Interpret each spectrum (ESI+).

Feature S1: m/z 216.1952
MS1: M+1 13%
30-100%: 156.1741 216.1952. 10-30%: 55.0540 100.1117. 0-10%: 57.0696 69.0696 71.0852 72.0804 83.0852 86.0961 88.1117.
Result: Composition C12H26NO2+; not identified further. Likely class: Carboxylic acids and derivatives. RT 168 s. Collision energy 35.
Annotated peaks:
- 55.0540 C4H7+
- 69.0696 C5H9+
- 72.0804 C4H10N+
- 83.0852 C6H11+
- 86.0961 C5H12N+
- 100.1117 C6H14N+
- 156.1741 C10H22N+ loss of C2H4O2
- 216.1952 precursor

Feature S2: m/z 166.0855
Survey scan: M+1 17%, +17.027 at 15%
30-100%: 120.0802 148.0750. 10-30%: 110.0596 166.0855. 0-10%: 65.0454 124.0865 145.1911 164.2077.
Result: Composition C9H12NO2+; not identified further. RT 179 s. Collision energy 35.
Annotated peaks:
- 110.0596 C6H8NO+ loss of C3H4O
- 120.0802 C8H10N+ loss of CH2O2
- 148.0750 C9H10NO+ loss of H2O
- 166.0855 precursor

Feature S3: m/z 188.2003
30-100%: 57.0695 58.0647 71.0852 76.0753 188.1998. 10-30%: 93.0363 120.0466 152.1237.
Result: Likely formula C11H25NO ([M+H]+, ion C11H26NO+). Likely class: Organonitrogen compounds. RT 165 s. Collision energy 35.
Annotated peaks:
- 57.0695 C4H9+
- 58.0647 C3H8N+
- 71.0852 C5H11+
- 76.0753 C3H10NO+
- 188.1998 precursor

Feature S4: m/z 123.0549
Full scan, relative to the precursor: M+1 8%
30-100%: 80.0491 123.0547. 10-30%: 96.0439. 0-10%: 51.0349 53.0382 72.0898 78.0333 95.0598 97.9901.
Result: Composition C6H7N2O+; not identified further. Likely class: Pyridines and derivatives. RT 166 s. Collision energy 35.
Annotated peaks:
- 53.0382 C4H5+ loss of C2H2N2O
- 80.0491 C5H6N+ loss of HNCO
- 95.0598 C5H7N2+ loss of CO
- 96.0439 C5H6NO+ loss of HCN
- 123.0547 precursor

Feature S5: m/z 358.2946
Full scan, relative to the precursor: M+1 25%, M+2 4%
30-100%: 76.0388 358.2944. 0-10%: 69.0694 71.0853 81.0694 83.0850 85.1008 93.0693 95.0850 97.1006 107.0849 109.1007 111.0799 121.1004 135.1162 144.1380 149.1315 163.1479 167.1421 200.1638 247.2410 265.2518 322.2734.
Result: Composition C20H40NO4+; not identified further. Likely class: Carboxylic acids and derivatives. RT 174 s. Collision energy 35.
Annotated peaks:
- 69.0694 C5H9+
- 76.0388 C2H6NO2+
- 81.0694 C6H9+
- 83.0850 C6H11+
- 93.0693 C7H9+
- 95.0850 C7H11+
- 97.1006 C7H13+
- 107.0849 C8H11+
- 109.1007 C8H13+
- 121.1004 C9H13+
- 135.1162 C10H15+
- 358.2944 precursor

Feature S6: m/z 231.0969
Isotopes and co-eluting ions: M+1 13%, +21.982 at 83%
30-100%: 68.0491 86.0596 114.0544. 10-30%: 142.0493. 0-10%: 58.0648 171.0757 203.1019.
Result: Likely formula C9H14N2O5 ([M+H]+, ion C9H15N2O5+). Likely class: Carboxylic acids and derivatives. RT 175 s. Collision energy 35.
Chance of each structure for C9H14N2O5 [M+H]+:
- COC(=O)CNC(=O)C1CC(O)CN1C=O (in silico), p=0.15
- CC(NC(=O)C1CC(O)CN1C=O)C(=O)O (in silico), p=0.03
- other, p=0.82
Annotated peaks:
- 58.0648 C3H8N+
- 68.0491 C4H6N+
- 86.0596 C4H8NO+
- 114.0544 C5H8NO2+
- 142.0493 C6H8NO3+ loss of C3H7NO2

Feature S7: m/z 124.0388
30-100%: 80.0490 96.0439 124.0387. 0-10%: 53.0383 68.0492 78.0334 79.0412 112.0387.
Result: nicotinic acid, C6H5NO2, [M+H]+, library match (level 2). SMILES O=C(O)c1cccnc1 Could also be Isonicotinic acid (O=C(O)c1ccncc1). Belongs to Organoheterocyclic compounds > Pyridines and derivatives. RT 176 s. Collision energy 35.
Annotated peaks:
- 53.0383 C4H5+ loss of C2HNO2
- 68.0492 C4H6N+ loss of C2O2
- 78.0334 C5H4N+ loss of CH2O2
- 80.0490 C5H6N+ loss of CO2
- 96.0439 C5H6NO+ loss of CO
- 124.0387 precursor

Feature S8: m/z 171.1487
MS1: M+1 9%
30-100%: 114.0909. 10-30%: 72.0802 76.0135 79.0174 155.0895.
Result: Composition C9H19N2O+; not identified further. RT 174 s. Collision energy 35.
Annotated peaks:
- 72.0802 C4H10N+ loss of C5H9NO
- 79.0174 C5H3O+ loss of C4H16N2
- 114.0909 C6H12NO+ loss of C3H7N

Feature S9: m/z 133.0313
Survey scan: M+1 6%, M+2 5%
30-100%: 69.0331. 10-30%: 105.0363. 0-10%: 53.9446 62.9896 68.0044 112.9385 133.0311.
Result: Ion formula probably C5H9O2S+. RT 184 s. Collision energy 35.
Annotated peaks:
- 62.9896 CH3OS+ loss of C4H6O
- 69.0331 C4H5O+ loss of CH4OS
- 105.0363 C4H9OS+ loss of CO
- 133.0311 precursor

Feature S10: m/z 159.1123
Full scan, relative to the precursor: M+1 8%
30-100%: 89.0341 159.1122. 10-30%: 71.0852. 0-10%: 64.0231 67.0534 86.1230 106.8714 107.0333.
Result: Composition C7H15N2O2+; not identified further. RT 182 s. Collision energy 35.
Chance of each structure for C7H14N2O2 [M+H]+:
- N'-(2-methylbutan-2-yl)oxamide, CCC(C)(C)NC(=O)C(N)=O, p=0.12
- 2-pentoxyiminoacetamide, CCCCCON=CC(N)=O, p=0.04
- other, p=0.84
Annotated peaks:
- 67.0534 C5H7+ loss of C2H8N2O2
- 71.0852 C5H11+ loss of C2H4N2O2
- 89.0341 C2H5N2O2+ loss of C5H10
- 159.1122 precursor

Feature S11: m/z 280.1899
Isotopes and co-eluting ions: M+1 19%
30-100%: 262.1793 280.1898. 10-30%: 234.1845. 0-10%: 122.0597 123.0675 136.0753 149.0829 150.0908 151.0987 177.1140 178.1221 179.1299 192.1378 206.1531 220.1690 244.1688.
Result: Likely formula C16H25NO3 ([M+H]+, ion C16H26NO3+). RT 164 s. Collision energy 35.
Annotated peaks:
- 122.0597 C7H8NO+
- 136.0753 C8H10NO+
- 178.1221 C11H16NO+
- 179.1299 C11H17NO+•
- 192.1378 C12H18NO+ loss of C4H8O2
- 220.1690 C14H22NO+ loss of C2H4O2
- 234.1845 C15H24NO+ loss of CH2O2
- 244.1688 C16H22NO+ loss of 2 H2O
- 262.1793 C16H24NO2+ loss of H2O
- 280.1898 precursor

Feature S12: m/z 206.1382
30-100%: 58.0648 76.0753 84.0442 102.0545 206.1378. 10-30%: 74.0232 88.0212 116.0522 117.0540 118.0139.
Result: Best structure, with high confidence: Dexpanthenol, CC(C)(CO)C(O)C(=O)NCCCO (C9H19NO4, [M+H]+). RT 172 s. Collision energy 35.
Chance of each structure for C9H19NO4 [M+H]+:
- Dexpanthenol, CC(C)(CO)C(O)C(=O)NCCCO, p=0.97
- other, p=0.03
Annotated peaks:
- 58.0648 C3H8N+
- 74.0232 C2H4NO2+
- 76.0753 C3H10NO+
- 84.0442 C4H6NO+
- 102.0545 C4H8NO2+ (piece *C(=O)NCCCO)
- 117.0540 C5H9O3+ loss of C4H11NO
- 206.1378 precursor

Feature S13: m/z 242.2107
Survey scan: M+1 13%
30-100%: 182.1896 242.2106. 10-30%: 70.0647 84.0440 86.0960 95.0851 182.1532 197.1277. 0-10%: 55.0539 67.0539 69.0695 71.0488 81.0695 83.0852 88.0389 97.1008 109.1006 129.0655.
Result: Composition C14H28NO2+; not identified further. RT 180 s. Collision energy 35.
Annotated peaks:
- 55.0539 C4H7+
- 69.0695 C5H9+
- 70.0647 C4H8N+
- 81.0695 C6H9+
- 83.0852 C6H11+
- 84.0440 C4H6NO+
- 86.0960 C5H12N+
- 88.0389 C3H6NO2+
- 95.0851 C7H11+
- 109.1006 C8H13+
- 182.1532 C11H20NO+ loss of C3H8O
- 182.1896 C12H24N+ loss of C2H4O2
- 242.2106 precursor

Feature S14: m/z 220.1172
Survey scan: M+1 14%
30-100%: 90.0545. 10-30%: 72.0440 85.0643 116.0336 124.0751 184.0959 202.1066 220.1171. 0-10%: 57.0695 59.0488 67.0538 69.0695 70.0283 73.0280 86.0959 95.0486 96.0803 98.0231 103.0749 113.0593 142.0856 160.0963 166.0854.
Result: Level 2: pantothenic acid | C9H17NO5 | [M+H]+ | CC(C)(CO)C(O)C(=O)NCCC(=O)O Stereochemistry is not determined. Class: Organooxygen compounds. RT 176 s. Collision energy 35.
Annotated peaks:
- 57.0695 C4H9+
- 59.0488 C3H7O+
- 67.0538 C5H7+
- 69.0695 C5H9+
- 70.0283 C3H4NO+
- 72.0440 C3H6NO+
- 73.0280 C3H5O2+
- 85.0643 C5H9O+
- 86.0959 C5H12N+
- 90.0545 C3H8NO2+
- 95.0486 C6H7O+
- 96.0803 C6H10N+
- 98.0231 C4H4NO2+
- 103.0749 C5H11O2+ (piece *C(O)C(C)(C)CO)
- 113.0593 C6H9O2+
- 116.0336 C4H6NO3+ (piece *C(=O)NCCC(=O)O)
- 124.0751 C7H10NO+ loss of C2H8O4
- 142.0856 C7H12NO2+ loss of C2H6O3
- 160.0963 C7H14NO3+ (piece *CNC(=O)C(O)C(C)(C)CO)
- 166.0854 C9H12NO2+ loss of 3 H2O
- 184.0959 C9H14NO3+ loss of 2 H2O
- 202.1066 C9H16NO4+ loss of H2O
- 220.1171 precursor

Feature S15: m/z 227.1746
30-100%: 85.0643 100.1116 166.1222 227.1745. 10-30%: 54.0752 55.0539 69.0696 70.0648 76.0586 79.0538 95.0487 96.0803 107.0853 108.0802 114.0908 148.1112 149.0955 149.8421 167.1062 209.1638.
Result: Ion formula probably C12H23N2O2+. RT 171 s. Collision energy 35.
Annotated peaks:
- 55.0539 C4H7+
- 69.0696 C5H9+
- 70.0648 C4H8N+
- 79.0538 C6H7+
- 85.0643 C5H9O+
- 95.0487 C6H7O+
- 96.0803 C6H10N+
- 100.1116 C6H14N+
- 107.0853 C8H11+
- 108.0802 C7H10N+
- 114.0908 C6H12NO+
- 148.1112 C10H14N+ loss of C2H9NO2
- 149.0955 C10H13O+ loss of C2H10N2O
- 166.1222 C10H16NO+ loss of C2H7NO
- 167.1062 C10H15O2+ loss of C2H8N2
- 209.1638 C12H21N2O+ loss of H2O
- 227.1745 precursor

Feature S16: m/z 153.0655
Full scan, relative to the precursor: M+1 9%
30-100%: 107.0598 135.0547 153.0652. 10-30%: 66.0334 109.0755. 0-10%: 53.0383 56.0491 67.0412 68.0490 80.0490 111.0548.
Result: Likely formula C7H8N2O2 ([M+H]+, ion C7H9N2O2+). Likely class: Azoles. RT 168 s. Collision energy 35.
Chance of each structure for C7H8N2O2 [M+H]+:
- 3-(1-methylimidazol-4-yl)prop-2-enoic acid, Cn1cnc(C=CC(=O)O)c1, p=0.12
- 3-(2-methyl-1H-imidazol-5-yl)prop-2-enoic acid, Cc1ncc(C=CC(=O)O)[nH]1, p=0.05
- other, p=0.83
Annotated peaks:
- 66.0334 C4H4N+ loss of C3H5NO2
- 68.0490 C4H6N+ loss of C3H3NO2
- 80.0490 C5H6N+ loss of C2H3NO2
- 107.0598 C6H7N2+ loss of CH2O2
- 109.0755 C6H9N2+ loss of CO2
- 111.0548 C5H7N2O+ loss of C2H2O
- 135.0547 C7H7N2O+ loss of H2O
- 153.0652 precursor

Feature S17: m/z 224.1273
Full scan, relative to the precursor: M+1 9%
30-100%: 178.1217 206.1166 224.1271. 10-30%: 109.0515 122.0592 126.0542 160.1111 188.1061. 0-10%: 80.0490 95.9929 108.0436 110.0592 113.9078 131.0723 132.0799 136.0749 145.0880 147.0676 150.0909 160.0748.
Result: Composition C12H18NO3+; not identified further. RT 178 s. Collision energy 35.
Annotated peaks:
- 80.0490 C5H6N+
- 108.0436 C6H6NO+
- 109.0515 C6H7NO+•
- 110.0592 C6H8NO+
- 122.0592 C7H8NO+
- 126.0542 C6H8NO2+ loss of C6H10O
- 136.0749 C8H10NO+ loss of C4H8O2
- 160.1111 C11H14N+ loss of CH2O2 + H2O
- 178.1217 C11H16NO+ loss of CH2O2
- 188.1061 C12H14NO+ loss of 2 H2O
- 206.1166 C12H16NO2+ loss of H2O
- 224.1271 precursor

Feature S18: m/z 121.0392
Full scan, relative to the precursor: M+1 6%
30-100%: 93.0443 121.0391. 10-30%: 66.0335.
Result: Composition C6H5N2O+; not identified further. RT 173 s. Collision energy 35.
Chance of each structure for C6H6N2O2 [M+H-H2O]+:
- Urocanic acid, O=C(O)C=Cc1cnc[nH]1, p=0.30
- other, p=0.70
Annotated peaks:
- 66.0335 C4H4N+ loss of C2HNO
- 93.0443 C5H5N2+ loss of CO
- 121.0391 precursor

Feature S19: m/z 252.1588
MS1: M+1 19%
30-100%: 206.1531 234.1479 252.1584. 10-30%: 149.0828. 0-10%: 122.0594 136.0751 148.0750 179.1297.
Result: Likely formula C14H21NO3 ([M+H]+, ion C14H22NO3+). RT 167 s. Collision energy 35.
Annotated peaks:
- 122.0594 C7H8NO+
- 148.0750 C9H10NO+
- 149.0828 C9H11NO+•
- 206.1531 C13H20NO+ loss of CH2O2
- 234.1479 C14H20NO2+ loss of H2O
- 252.1584 precursor

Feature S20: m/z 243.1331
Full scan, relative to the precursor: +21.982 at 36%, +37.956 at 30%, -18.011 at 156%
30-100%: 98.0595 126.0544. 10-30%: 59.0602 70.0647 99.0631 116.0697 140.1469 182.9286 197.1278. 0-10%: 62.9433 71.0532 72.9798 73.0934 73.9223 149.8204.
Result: Likely formula C11H18N2O4 ([M+H]+, ion C11H19N2O4+). Likely class: Carboxylic acids and derivatives. RT 163 s. Collision energy 35.
Chance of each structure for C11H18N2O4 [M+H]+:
- CC(C)C(NC(=O)CN1CCCC1=O)C(=O)O, p=0.08
- CC(C)C(NC(=O)C1CCCN1C=O)C(=O)O (in silico), p=0.05
- other, p=0.87
Annotated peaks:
- 59.0602 C2H7N2+
- 70.0647 C4H8N+
- 98.0595 C5H8NO+
- 116.0697 C5H10NO2+
- 126.0544 C6H8NO2+
- 197.1278 C10H17N2O2+ loss of CH2O2

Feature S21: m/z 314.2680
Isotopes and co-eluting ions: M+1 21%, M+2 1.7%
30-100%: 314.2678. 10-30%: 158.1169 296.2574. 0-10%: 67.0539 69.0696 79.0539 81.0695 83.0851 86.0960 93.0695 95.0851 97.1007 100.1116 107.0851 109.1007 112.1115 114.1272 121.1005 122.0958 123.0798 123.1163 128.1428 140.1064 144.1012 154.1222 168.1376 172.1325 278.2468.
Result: Composition C18H36NO3+; not identified further. RT 169 s. Collision energy 35.
Annotated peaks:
- 67.0539 C5H7+
- 69.0696 C5H9+
- 79.0539 C6H7+
- 81.0695 C6H9+
- 83.0851 C6H11+
- 86.0960 C5H12N+
- 93.0695 C7H9+
- 95.0851 C7H11+
- 97.1007 C7H13+
- 100.1116 C6H14N+
- 107.0851 C8H11+
- 109.1007 C8H13+
- 112.1115 C7H14N+
- 114.1272 C7H16N+
- 121.1005 C9H13+
- 122.0958 C8H12N+
- 123.0798 C8H11O+
- 123.1163 C9H15+
- 128.1428 C8H18N+
- 140.1064 C8H14NO+
- 144.1012 C7H14NO2+
- 154.1222 C9H16NO+
- 158.1169 C8H16NO2+
- 168.1376 C10H18NO+
- 172.1325 C9H18NO2+
- 278.2468 C18H32NO+ loss of 2 H2O
- 296.2574 C18H34NO2+ loss of H2O
- 314.2678 precursor

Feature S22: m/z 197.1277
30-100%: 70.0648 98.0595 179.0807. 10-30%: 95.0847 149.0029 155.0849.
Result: Composition C10H17N2O2+; not identified further. RT 165 s. Collision energy 35.
Annotated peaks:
- 70.0648 C4H8N+
- 95.0847 C7H11+
- 98.0595 C5H8NO+ loss of C5H9NO

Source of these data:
Organism or sample type: Homo sapiens
Acquired on: Obitrap ID-X Tribrid
Material: tibial bone
Decomposition stage: Skeletonised
Time: 872 days post-mortem
Method: HILIC, positive ESI, metabolomics
Clinical group: deceased body donor
Project: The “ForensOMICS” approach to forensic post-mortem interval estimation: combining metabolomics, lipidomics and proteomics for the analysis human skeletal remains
